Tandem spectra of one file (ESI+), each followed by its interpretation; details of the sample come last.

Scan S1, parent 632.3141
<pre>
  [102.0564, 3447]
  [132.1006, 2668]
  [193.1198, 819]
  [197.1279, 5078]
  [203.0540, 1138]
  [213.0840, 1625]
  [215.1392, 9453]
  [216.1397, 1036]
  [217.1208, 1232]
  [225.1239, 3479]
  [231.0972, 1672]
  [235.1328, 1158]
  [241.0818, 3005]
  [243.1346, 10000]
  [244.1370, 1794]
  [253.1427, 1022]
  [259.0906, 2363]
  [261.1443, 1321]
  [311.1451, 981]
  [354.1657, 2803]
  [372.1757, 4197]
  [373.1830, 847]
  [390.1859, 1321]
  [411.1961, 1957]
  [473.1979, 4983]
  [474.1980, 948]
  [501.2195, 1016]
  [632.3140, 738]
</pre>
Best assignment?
Ion C27H46N5O12+, likely [M+H]+ of C27H45N5O12; structure open. Observed at 3.6 min.
Assigned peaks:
m/z 632.3140 C27H46N5O12+ (precursor)
m/z 501.2195 C21H33N4O10+
m/z 474.1980 C21H32NO11+
m/z 411.1961 C16H31N2O10+
m/z 390.1859 C16H28N3O8+
m/z 372.1757 C16H26N3O7+
m/z 354.1657 C16H24N3O6+
m/z 311.1451 C11H23N2O8+
m/z 261.1443 C11H21N2O5+
m/z 253.1427 C14H21O4+
m/z 243.1346 C11H19N2O4+
m/z 241.0818 C10H13N2O5+
m/z 235.1328 C14H19O3+
m/z 231.0972 C9H15N2O5+
m/z 225.1239 C11H17N2O3+
m/z 217.1208 C12H15N3O+•
m/z 215.1392 C10H19N2O3+
m/z 197.1279 C10H17N2O2+

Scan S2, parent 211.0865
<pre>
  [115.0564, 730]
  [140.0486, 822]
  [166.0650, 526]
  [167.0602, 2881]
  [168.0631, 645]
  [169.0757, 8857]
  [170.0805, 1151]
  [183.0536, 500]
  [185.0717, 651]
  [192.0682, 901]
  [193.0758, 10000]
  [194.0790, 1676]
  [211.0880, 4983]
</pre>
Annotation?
1-acetyl beta carboline, C13H10N2O, [M+H]+, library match (level 2). SMILES c12ccnc(C(C)=O)c1[nH]c1ccccc12. Observed at 5.3 min.
Assigned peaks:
m/z 211.0880 C13H11N2O+ (precursor)
m/z 193.0758 C13H9N2+
m/z 185.0717 C11H9N2O+
m/z 169.0757 C11H9N2+
m/z 167.0602 C11H7N2+
m/z 166.0650 C12H8N+

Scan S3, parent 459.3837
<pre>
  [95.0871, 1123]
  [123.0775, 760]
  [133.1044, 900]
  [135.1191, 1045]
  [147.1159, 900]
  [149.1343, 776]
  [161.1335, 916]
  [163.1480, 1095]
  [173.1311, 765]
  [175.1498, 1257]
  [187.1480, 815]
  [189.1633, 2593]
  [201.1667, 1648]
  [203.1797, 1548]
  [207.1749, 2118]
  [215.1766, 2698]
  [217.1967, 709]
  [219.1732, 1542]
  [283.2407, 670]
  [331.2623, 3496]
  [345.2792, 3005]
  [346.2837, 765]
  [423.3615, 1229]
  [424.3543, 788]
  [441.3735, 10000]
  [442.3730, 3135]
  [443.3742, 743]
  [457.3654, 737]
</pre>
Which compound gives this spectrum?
Ion C30H51O3+, likely [M+H]+ of C30H50O3; structure open. Observed at 7.6 min.
Assigned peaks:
m/z 441.3735 C30H49O2+
m/z 423.3615 C30H47O+
m/z 345.2792 C23H37O2+
m/z 331.2623 C22H35O2+
m/z 207.1749 C14H23O+
m/z 203.1797 C15H23+
m/z 189.1633 C14H21+
m/z 187.1480 C14H19+
m/z 163.1480 C12H19+
m/z 147.1159 C11H15+

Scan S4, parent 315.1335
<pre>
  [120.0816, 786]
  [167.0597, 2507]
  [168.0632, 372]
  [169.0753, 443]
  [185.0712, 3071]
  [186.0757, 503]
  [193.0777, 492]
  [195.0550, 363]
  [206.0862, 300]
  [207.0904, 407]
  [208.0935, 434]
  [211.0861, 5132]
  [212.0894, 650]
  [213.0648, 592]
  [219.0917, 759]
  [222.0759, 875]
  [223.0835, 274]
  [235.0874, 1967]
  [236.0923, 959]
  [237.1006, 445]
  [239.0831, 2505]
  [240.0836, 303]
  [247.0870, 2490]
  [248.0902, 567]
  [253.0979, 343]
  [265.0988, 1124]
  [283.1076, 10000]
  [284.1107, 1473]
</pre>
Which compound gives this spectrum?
Ion C17H19N2O4+, likely [M+H]+ of C17H18N2O4; structure open. Class: Harmala alkaloids. Observed at 3.7 min.
Candidates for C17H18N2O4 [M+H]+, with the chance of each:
COC(CC(=O)c1nccc2c1[nH]c1ccccc12)C(O)CO (in silico) (13%)
none of these (87%)
Assigned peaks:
m/z 283.1076 C16H15N2O3+
m/z 247.0870 C16H11N2O+
m/z 235.0874 C15H11N2O+
m/z 222.0759 C11H12NO4+
m/z 219.0917 C15H11N2+
m/z 213.0648 C12H9N2O2+
m/z 211.0861 C13H11N2O+
m/z 185.0712 C11H9N2O+
m/z 169.0753 C11H9N2+
m/z 167.0597 C11H7N2+
m/z 120.0816 C8H10N+

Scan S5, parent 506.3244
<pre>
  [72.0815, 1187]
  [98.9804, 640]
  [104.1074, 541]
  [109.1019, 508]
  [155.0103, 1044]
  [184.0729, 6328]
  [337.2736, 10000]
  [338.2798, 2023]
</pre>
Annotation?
[M+H]+ of LPC 17:2, C25H48NO7P (rule-based lipid annotation). Observed at 6.9 min.
Assigned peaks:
m/z 337.2736 C21H37O3+
m/z 184.0729 C5H15NO4P+
m/z 155.0103 C3H8O5P+
m/z 109.1019 C8H13+
m/z 104.1074 C5H14NO+
m/z 72.0815 C4H10N+

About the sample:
Source given for the study: food metagenome
Acquired on: maXis
Run details: extract: ethanol-water (19:1); food category: food_source_plant; method: C18 reverse phase UHPLC, ESI positive, Bruker maXis impact HD; setting: solid material, frozen; material: Bagel
Project: GFOP - Food - Beverage - Data set 1
